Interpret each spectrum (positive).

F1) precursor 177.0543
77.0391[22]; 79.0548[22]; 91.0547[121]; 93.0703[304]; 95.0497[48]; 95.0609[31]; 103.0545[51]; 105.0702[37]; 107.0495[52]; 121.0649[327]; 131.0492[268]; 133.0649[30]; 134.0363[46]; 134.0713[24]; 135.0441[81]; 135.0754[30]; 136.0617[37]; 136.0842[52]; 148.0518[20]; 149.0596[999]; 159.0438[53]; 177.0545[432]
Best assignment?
Ion formula C10H9O3+; adduct and structure open. Confidence 1.00. Retention time: 0.9 min.
Peak formulas, by exact mass: 177.0545 precursor | 159.0438 C10H7O2+ (H2O lost) | 149.0596 C9H9O2+ (CO lost) | 135.0441 C8H7O2+ (C2H2O lost) | 131.0492 C9H7O+ (CH2O2 lost) | 121.0649 C8H9O+ (C2O2 lost) | 107.0495 C7H7O+ (C3H2O2 lost) | 103.0545 C8H7+ (C2H2O3 lost) | 95.0497 C6H7O+ (C4H2O2 lost) | 93.0703 C7H9+ (C3O3 lost) | 91.0547 C7H7+ (C3H2O3 lost)

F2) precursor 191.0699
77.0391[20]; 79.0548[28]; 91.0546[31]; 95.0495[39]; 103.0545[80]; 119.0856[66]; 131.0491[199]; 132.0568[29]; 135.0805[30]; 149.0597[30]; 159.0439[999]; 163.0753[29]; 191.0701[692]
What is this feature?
Ion formula C11H11O3+; adduct and structure open. Confidence 1.00. Retention time: 0.9 min.
Peak formulas, by exact mass: 191.0701 precursor | 159.0439 C10H7O2+ (CH4O lost) | 131.0491 C9H7O+ (C2H4O2 lost) | 119.0856 C9H11+ (C2O3 lost) | 103.0545 C8H7+ (C3H4O3 lost)

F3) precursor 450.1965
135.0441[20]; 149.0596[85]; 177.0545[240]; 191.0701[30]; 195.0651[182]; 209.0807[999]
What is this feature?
C19H32NO11+; most likely C19H28O11 as [M+NH4]+. No structure assigned. Confidence 0.94. Retention time: 0.9 min.
Peak formulas, by exact mass: 209.0807 C11H13O4+ | 195.0651 C10H11O4+ | 177.0545 C10H9O3+ | 149.0596 C9H9O2+

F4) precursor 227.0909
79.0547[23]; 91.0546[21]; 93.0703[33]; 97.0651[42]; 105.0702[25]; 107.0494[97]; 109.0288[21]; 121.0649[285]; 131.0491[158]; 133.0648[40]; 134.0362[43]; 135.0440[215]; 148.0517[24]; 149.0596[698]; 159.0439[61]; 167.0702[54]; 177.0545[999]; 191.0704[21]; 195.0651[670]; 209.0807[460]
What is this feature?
C11H15O5+; most likely C11H14O5 as [M+H]+. No structure assigned. Likely class: Prenol lipids. Confidence 0.99. Retention time: 0.9 min.
Chance of each structure for C11H14O5 [M+H]+: Genipin, COC(=O)C1=COC(O)C2C(CO)=CCC12: 30% | COC1OC=C(C(=O)O)C2CC=C(CO)C12: 6% | COC(=O)C1=COC(O)C2C(C)C(=O)CC12 (in silico): 5% | COC(=O)C1=COC2(O)OCC3CCC1C32: 5% | COC(=O)C1=COC2OCC3C(O)CC1C23: 5% | not listed: 49%
Peak formulas, by exact mass: 209.0807 C11H13O4+ (H2O lost) | 195.0651 C10H11O4+ (CH4O lost) | 177.0545 C10H9O3+ (CH6O2 lost) | 167.0702 C9H11O3+ (C2H4O2 lost) | 159.0439 C10H7O2+ (CH8O3 lost) | 149.0596 C9H9O2+ (C2H6O3 lost) | 135.0440 C8H7O2+ (C3H8O3 lost) | 133.0648 C9H9O+ (C2H6O4 lost) | 131.0491 C9H7O+ (C2H8O4 lost) | 121.0649 C8H9O+ | 107.0494 C7H7O+ | 97.0651 C6H9O+

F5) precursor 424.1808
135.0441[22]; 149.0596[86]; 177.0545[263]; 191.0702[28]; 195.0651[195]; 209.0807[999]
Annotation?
C17H30NO11+; most likely C17H26O11 as [M+NH4]+. No structure assigned. Likely class: Prenol lipids. Confidence 0.99. Retention time: 0.9 min.
Chance of each structure for C17H26O11 [M+NH4]+: Ipolamiide, COC(=O)C1=COC(OC2OC(CO)C(O)C(O)C2O)C2C(C)(O)CCC12O: 29% | 5,9-epi-penstemoside, COC(=O)C1=COC(OC2OC(CO)C(O)C(O)C2O)C2C(C)CC(O)C12O: 6% | Shanzhiside methyl ester, COC(=O)C1=COC(OC2OC(CO)C(O)C(O)C2O)C2C1C(O)CC2(C)O: 6% | not listed: 59%
Peak formulas, by exact mass: 209.0807 C11H13O4+ | 195.0651 C10H11O4+ | 177.0545 C10H9O3+ | 149.0596 C9H9O2+

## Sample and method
Organism: Stachytarpheta cayennensis
Acquired on: Q Exactive
Material: plant
Extract: methanol-water (4:1)
Method: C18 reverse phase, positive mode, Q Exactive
Latitude and longitude as deposited: 21.63 N, 158.04 W
Title: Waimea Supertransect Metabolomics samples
